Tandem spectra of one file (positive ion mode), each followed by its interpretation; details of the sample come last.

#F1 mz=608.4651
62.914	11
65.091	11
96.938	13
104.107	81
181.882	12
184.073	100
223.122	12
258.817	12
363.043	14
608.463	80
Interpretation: Lipid: LPC 24:0 (C32H66NO7P, [M+H]+). The spectrum gives chain length, not branching or attachment site.
Fragment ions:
  608.463 precursor
  184.073 C5H15NO4P+
  104.107 C5H14NO+

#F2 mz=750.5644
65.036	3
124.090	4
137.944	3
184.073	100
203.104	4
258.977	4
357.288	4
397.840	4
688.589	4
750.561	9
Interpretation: Composition C40H81NO9P+; not identified further. Class: Glycerophospholipids.
Fragment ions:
  750.561 precursor
  184.073 C5H15NO4P+
Candidates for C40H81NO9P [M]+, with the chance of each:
  CCCCCCCCCCCCCCCC(=O)OC(C(=O)CCCCCCCCCCCCCCC)C(COP(=O)(O)OCC[N+](C)(C)C)OO, p=0.11
  not listed, p=0.89

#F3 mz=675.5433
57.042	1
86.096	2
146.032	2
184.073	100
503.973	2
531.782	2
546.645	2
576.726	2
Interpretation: sphingomyelin; SM 32:1;O2; C37H75N2O6P; [M+H]+.
Fragment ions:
  184.073 C5H15NO4P+

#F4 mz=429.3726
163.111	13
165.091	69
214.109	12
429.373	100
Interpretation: Composition C29H49O2+; not identified further.
Fragment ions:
  429.373 precursor
  165.091 C10H13O2+
  163.111 C11H15O+

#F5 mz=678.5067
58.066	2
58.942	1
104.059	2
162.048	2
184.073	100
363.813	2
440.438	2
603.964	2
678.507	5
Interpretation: Level 3: PC 28:0 | C36H72NO8P | [M+H]+. Sum composition; the individual chains are not resolved.
Fragment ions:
  678.507 precursor
  184.073 C5H15NO4P+

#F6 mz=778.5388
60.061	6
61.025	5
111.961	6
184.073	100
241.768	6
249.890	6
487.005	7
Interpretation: Level 3: PC 36:6 | C44H76NO8P | [M+H]+. Sum composition; the individual chains are not resolved.
Fragment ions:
  184.073 C5H15NO4P+

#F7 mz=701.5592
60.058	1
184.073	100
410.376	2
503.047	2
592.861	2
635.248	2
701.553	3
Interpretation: Lipid: SM 34:2;O2 (C39H77N2O6P, [M+H]+). Sum composition; the individual chains are not resolved.
Fragment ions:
  701.553 precursor
  184.073 C5H15NO4P+

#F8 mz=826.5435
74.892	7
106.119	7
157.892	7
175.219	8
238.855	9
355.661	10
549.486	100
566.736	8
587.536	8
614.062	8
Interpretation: Level 3: PI 32:1 | C41H77O13P | [M+NH4]+.
Fragment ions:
  587.536 C39H71O3+
  549.486 C35H65O4+

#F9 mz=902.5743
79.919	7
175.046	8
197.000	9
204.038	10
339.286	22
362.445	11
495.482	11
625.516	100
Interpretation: phosphatidylinositol; PI 38:5; C47H81O13P; [M+NH4]+. Only the total of carbons and double bonds is known.
Fragment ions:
  197.000 C8H6O4P+

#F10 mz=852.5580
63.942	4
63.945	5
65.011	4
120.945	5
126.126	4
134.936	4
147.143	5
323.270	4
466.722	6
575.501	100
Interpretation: Level 3: PI 34:2 | C43H79O13P | [M+NH4]+. Sum composition; the individual chains are not resolved.
Fragment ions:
  575.501 C37H67O4+
  323.270 C17H40O3P+

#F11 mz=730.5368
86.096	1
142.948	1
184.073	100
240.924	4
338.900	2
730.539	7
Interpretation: [M+H]+ of PC 32:2, C40H76NO8P (rule-based lipid annotation). Sum composition; the individual chains are not resolved.
Fragment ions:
  730.539 precursor
  184.073 C5H15NO4P+

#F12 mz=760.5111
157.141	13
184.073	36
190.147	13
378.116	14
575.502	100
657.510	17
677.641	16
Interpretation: Level 3: PS 34:2 | C40H74NO10P | [M+H]+.
Fragment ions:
  575.502 C37H67O4+

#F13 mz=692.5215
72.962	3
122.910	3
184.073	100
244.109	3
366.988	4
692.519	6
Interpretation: Level 3: PC 29:0 | C37H74NO8P | [M+H]+. Sum composition; the individual chains are not resolved.
Fragment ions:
  692.519 precursor
  184.073 C5H15NO4P+

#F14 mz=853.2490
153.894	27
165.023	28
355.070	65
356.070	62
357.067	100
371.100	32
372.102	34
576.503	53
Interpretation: Unknown.

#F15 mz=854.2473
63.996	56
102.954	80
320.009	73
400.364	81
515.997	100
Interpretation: No confident match or formula.

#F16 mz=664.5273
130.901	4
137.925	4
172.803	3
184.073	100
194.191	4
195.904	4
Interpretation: [M+H]+ of PC O-28:0, C36H74NO7P (rule-based lipid annotation).
Fragment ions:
  184.073 C5H15NO4P+

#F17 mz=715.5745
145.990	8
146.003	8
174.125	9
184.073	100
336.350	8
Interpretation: Level 3: SM 35:2;O2 | C40H79N2O6P | [M+H]+.
Fragment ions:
  184.073 C5H15NO4P+

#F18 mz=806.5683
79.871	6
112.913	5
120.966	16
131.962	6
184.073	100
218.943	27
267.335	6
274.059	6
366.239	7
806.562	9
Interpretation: [M+H]+ of PC 38:6, C46H80NO8P (rule-based lipid annotation). Only the total of carbons and double bonds is known.
Fragment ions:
  806.562 precursor
  366.239 C17H37NO5P+
  184.073 C5H15NO4P+

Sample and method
Organism: Homo sapiens
Mass spectrometer: Thermo Q Exactive Orbitrap
Strain: CWR22res
Genotype: THEM6 overexpression
Extract: butanol-methanol 1:1
Material: prostate cancer cells
Run details: condition: CWR22res_T6_OE; chromatography: Reversed phase; Acquity CSH C18 (100 x 2.1mm, 1.7um)
Dataset: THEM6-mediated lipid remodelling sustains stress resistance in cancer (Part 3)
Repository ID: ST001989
